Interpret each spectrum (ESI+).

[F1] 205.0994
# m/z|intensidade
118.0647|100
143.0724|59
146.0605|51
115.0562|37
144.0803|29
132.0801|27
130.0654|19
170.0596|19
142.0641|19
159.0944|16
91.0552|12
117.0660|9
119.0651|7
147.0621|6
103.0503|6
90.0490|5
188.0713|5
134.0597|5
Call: Ion C11H13N2O2+, likely [M+H]+ of C11H12N2O2; structure open. Elutes at 0.6 min.
Assigned peaks: 91.0552: C7H7+ | 103.0503: C3H7N2O2+ | 117.0660: C4H9N2O2+ | 118.0647: C8H8N+ | 130.0654: C9H8N+ | 132.0801: C9H10N+ | 134.0597: C8H8NO+ | 143.0724: C10H9N+• | 144.0803: C10H10N+ | 146.0605: C9H8NO+ | 170.0596: C11H8NO+ | 188.0713: C11H10NO2+
Chance of each structure for C11H12N2O2 [M+H]+: Tryptophan, NC(Cc1c[nH]c2ccccc12)C(=O)O, p=0.30 | something else, p=0.70

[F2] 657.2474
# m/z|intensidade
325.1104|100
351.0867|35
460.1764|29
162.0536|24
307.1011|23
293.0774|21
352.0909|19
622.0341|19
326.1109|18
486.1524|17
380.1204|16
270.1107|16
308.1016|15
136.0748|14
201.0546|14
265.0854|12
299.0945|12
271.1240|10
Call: Ion C36H37N2O10+, likely [M+H]+ of C36H36N2O10; structure open. Elutes at 2.7 min.
Assigned peaks: 136.0748: C8H10NO+ | 201.0546: C12H9O3+ | 265.0854: C17H13O3+ | 270.1107: C13H18O6+• | 271.1240: C19H15N2+ | 293.0774: C13H13N2O6+ | 299.0945: C20H13NO2+• | 307.1011: C12H19O9+ | 308.1016: C14H16N2O6+• | 325.1104: C22H15NO2+• | 351.0867: C20H15O6+ | 352.0909: C15H16N2O8+• | 380.1204: C17H20N2O8+• | 460.1764: C27H26NO6+
Chance of each structure for C36H36N2O10 [M+H]+: COc1cc(C2Oc3c(OC)cc(C=CC(=O)NCC(O)c4ccc(O)cc4)cc3C2C(=O)NCC(O)c2ccc(O)cc2)ccc1O (in silico), p=0.20 | something else, p=0.80

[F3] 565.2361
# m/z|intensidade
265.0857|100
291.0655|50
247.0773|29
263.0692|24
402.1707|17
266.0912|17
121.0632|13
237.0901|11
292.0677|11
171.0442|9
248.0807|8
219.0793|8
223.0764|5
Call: Ion C34H33N2O6+, likely [M+H]+ of C34H32N2O6; structure open. Elutes at 4.0 min.
Assigned peaks: 171.0442: C11H7O2+ | 219.0793: C16H11O+ | 223.0764: C15H11O2+ | 237.0901: C16H13O2+ | 263.0692: C17H11O3+ | 265.0857: C17H13O3+ | 291.0655: C18H11O4+ | 402.1707: C25H24NO4+
Chance of each structure for C34H32N2O6 [M+H]+: O=C(C=Cc1ccc2c(c1)C(C(=O)NCCc1ccc(O)cc1)C(c1ccc(O)cc1)O2)NCCc1ccc(O)cc1, p=0.51 | something else, p=0.49

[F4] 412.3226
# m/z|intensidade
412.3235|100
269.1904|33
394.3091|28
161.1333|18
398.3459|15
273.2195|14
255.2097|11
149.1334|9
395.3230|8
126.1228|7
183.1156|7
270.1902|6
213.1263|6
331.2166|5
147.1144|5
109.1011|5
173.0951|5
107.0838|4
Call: The ion is C27H42NO2+. Elutes at 4.5 min.
Assigned peaks: 109.1011: C8H13+ | 149.1334: C11H17+ | 161.1333: C12H17+ | 173.0951: C12H13O+ | 213.1263: C15H17O+ | 255.2097: C19H27+ | 269.1904: C19H25O+ | 394.3091: C27H40NO+ | 412.3235: C27H42NO2+ precursor

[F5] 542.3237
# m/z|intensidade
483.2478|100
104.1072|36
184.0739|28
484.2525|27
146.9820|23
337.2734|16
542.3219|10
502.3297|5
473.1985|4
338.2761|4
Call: The ion is C26H50NNaO7P+. Class: Glycerophospholipids. Elutes at 6.6 min.
Assigned peaks: 104.1072: C5H14NO+ | 146.9820: C2H5NaO4P+ | 337.2734: C21H37O3+ | 483.2478: C23H41NaO7P+ | 542.3219: C26H50NNaO7P+ precursor

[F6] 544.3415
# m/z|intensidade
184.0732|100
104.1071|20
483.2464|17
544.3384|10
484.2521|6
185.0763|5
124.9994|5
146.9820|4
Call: [M+H]+ of LPC 20:4, C28H50NO7P. Elutes at 6.6 min.
Assigned peaks: 104.1071: C5H14NO+ | 124.9994: C2H6O4P+ | 184.0732: C5H15NO4P+ | 544.3384: C28H51NO7P+ precursor

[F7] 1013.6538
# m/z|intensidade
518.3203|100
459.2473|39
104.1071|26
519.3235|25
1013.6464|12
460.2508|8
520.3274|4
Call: The ion is C48H100N2NaO14P2+. Elutes at 7.1 min.
Assigned peaks: 104.1071: C5H14NO+

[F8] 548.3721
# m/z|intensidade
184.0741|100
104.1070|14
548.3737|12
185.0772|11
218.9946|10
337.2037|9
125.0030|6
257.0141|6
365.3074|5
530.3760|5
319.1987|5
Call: Fragments are those of a lysophosphatidylcholine. Mass fits LPC 20:2, C28H54NO7P, as [M+H]+. The chain is known only by its carbons and double bonds. Elutes at 7.9 min.
Assigned peaks: 104.1070: C5H14NO+ | 184.0741: C5H15NO4P+ | 548.3737: C28H55NO7P+ precursor

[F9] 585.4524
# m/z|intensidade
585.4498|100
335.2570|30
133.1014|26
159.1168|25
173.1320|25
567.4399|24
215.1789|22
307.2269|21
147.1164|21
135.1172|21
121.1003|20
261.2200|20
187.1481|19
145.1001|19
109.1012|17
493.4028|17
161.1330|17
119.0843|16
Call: The ion is C37H61O5+. Class: Glycerolipids. Elutes at 13.8 min.
Assigned peaks: 109.1012: C8H13+ | 121.1003: C9H13+ | 133.1014: C10H13+ | 135.1172: C10H15+ | 147.1164: C11H15+ | 159.1168: C12H15+ | 161.1330: C12H17+ | 173.1320: C13H17+ | 187.1481: C14H19+ | 215.1789: C16H23+ | 261.2200: C18H29O+ | 307.2269: C19H31O3+ | 335.2570: C21H35O3+ | 493.4028: C34H53O2+ | 567.4399: C37H59O4+ | 585.4498: C37H61O5+ precursor

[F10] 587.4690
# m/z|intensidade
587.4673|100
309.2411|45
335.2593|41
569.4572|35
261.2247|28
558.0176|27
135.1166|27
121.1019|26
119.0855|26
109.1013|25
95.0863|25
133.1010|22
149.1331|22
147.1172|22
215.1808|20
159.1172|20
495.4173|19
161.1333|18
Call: The ion is C37H63O5+. Elutes at 14.5 min.
Assigned peaks: 95.0863: C7H11+ | 109.1013: C8H13+ | 119.0855: C9H11+ | 121.1019: C9H13+ | 133.1010: C10H13+ | 135.1166: C10H15+ | 147.1172: C11H15+ | 149.1331: C11H17+ | 159.1172: C12H15+ | 161.1333: C12H17+ | 309.2411: C19H33O3+ | 335.2593: C21H35O3+ | 495.4173: C34H55O2+ | 569.4572: C37H61O4+ | 587.4673: C37H63O5+ precursor

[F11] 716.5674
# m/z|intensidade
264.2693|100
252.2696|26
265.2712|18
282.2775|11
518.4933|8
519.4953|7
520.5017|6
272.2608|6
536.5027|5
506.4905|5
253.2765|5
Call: [M+H]+ of HexCer 34:1;O3, C40H77NO9. Elutes at 14.9 min.
Assigned peaks: 252.2696: C17H34N+ | 264.2693: C18H34N+ | 506.4905: C33H64NO2+ | 518.4933: C34H64NO2+ | 519.4953: C38H63+ | 536.5027: C34H66NO3+

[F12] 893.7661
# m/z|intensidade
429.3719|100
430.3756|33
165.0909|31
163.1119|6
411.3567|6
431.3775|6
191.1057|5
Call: The ion is C58H101O6+. Elutes at 15.5 min.
Assigned peaks: 163.1119: C11H15O+ | 165.0909: C10H13O2+ | 191.1057: C12H15O2+ | 429.3719: C29H49O2+
Chance of each structure for C29H50O3 [2M+H]+: Tocopherylquinone, CC1=C(C)C(=O)C(CCC(C)(O)CCCC(C)CCCC(C)CCCC(C)C)=C(C)C1=O, p=0.30 | Cc1c(C)c2c(c(C)c1O)CCC(C)(CCCC(C)CCCC(C)CCCC(C)(C)O)O2, p=0.11 | Cc1c(C)c2c(c(C)c1O)CCC(C)(CCCC(C)CCCC(C)CCC(O)C(C)C)O2, p=0.06 | 13-hydroxy-alpha-tocopherol, Cc1c(C)c2c(c(C)c1O)CCC(C)(CCCC(C)CCCC(C)CCCC(C)CO)O2, p=0.03 | something else, p=0.50

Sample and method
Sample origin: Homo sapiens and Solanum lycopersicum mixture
Acquired on: maXis
Study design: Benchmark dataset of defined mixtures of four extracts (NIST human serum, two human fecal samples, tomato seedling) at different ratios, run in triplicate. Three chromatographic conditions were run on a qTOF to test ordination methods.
Serum percent: 50
Extract: 70/30 methanol/water, SPE Oasis HLB
Material: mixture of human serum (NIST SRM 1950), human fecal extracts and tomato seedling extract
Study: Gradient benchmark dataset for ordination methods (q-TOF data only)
